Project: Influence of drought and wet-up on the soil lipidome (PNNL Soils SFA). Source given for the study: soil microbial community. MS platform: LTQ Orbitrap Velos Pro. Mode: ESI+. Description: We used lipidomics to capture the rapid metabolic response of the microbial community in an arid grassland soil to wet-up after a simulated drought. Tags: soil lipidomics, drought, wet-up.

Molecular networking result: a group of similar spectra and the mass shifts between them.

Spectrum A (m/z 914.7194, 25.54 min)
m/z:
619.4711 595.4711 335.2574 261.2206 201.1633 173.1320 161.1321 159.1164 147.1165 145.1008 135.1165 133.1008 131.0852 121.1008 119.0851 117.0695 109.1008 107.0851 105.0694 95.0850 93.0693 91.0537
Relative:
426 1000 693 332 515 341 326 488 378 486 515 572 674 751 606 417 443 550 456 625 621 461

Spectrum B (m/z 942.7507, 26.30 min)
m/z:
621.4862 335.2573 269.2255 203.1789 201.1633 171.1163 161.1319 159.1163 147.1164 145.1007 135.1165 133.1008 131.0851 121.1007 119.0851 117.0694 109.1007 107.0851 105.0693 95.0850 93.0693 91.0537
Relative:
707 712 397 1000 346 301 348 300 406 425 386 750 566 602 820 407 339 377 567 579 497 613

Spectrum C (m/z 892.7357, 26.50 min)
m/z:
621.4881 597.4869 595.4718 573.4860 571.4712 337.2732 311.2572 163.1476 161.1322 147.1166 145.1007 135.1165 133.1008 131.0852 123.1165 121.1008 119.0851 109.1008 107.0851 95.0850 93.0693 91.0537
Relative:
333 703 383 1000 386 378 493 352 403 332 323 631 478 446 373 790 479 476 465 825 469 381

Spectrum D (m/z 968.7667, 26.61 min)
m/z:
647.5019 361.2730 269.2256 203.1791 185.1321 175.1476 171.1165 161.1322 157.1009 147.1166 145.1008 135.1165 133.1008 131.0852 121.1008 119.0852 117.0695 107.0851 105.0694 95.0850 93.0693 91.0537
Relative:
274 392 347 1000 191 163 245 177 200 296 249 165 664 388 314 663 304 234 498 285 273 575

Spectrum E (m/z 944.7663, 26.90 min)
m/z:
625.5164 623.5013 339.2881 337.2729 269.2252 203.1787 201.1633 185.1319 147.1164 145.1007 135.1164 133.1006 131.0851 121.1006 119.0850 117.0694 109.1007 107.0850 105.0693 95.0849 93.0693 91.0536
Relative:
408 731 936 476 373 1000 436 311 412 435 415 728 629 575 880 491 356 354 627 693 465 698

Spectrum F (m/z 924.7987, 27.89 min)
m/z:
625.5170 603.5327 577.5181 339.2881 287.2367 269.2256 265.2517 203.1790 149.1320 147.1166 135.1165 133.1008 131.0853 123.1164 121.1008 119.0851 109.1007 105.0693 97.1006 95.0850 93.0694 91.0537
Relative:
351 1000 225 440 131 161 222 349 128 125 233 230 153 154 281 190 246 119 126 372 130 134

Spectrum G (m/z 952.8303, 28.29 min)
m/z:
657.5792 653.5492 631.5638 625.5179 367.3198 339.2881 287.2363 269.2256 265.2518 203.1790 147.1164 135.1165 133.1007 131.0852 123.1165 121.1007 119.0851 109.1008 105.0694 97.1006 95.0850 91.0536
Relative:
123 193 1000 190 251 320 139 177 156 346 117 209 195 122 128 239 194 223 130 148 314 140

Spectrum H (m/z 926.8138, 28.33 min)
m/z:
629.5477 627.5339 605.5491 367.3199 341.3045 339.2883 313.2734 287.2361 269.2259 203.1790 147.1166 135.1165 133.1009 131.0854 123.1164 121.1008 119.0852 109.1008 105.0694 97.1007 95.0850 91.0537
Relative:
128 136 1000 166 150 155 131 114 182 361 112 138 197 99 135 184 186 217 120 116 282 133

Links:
E vs B: delta m/z 2.0156, +H2
D vs E: delta m/z 24.0004, +C2
G vs E: delta m/z 8.0640, +H8
B vs A: delta m/z 28.0314, +C2H4
B vs C: delta m/z 50.0151, +C4H2
G vs H: delta m/z 26.0165, +C2H2
G vs F: delta m/z 28.0316, +C2H4

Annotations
E: Level 3: TG 58:10 | C61H98O6 | [M+NH4]+.
B: [M+NH4]+ of TG 58:11, C61H96O6 (rule-based lipid annotation). Sum composition; the individual chains are not resolved.
D: triacylglycerol; TG 60:12; C63H98O6; [M+NH4]+. Only the total of carbons and double bonds is known.
G: Level 3: TG 58:6 | C61H106O6 | [M+NH4]+.
A: Lipid: TG 56:11 (C59H92O6, [M+NH4]+). Sum composition; the individual chains are not resolved.
C: Lipid: TG 54:8 (C57H94O6, [M+NH4]+).
H: Ion C59H108NO6+, likely [M+NH4]+ of C59H104O6; structure open. Likely class: Glycerolipids.
F: triacylglycerol; TG 56:6; C59H102O6; [M+NH4]+.
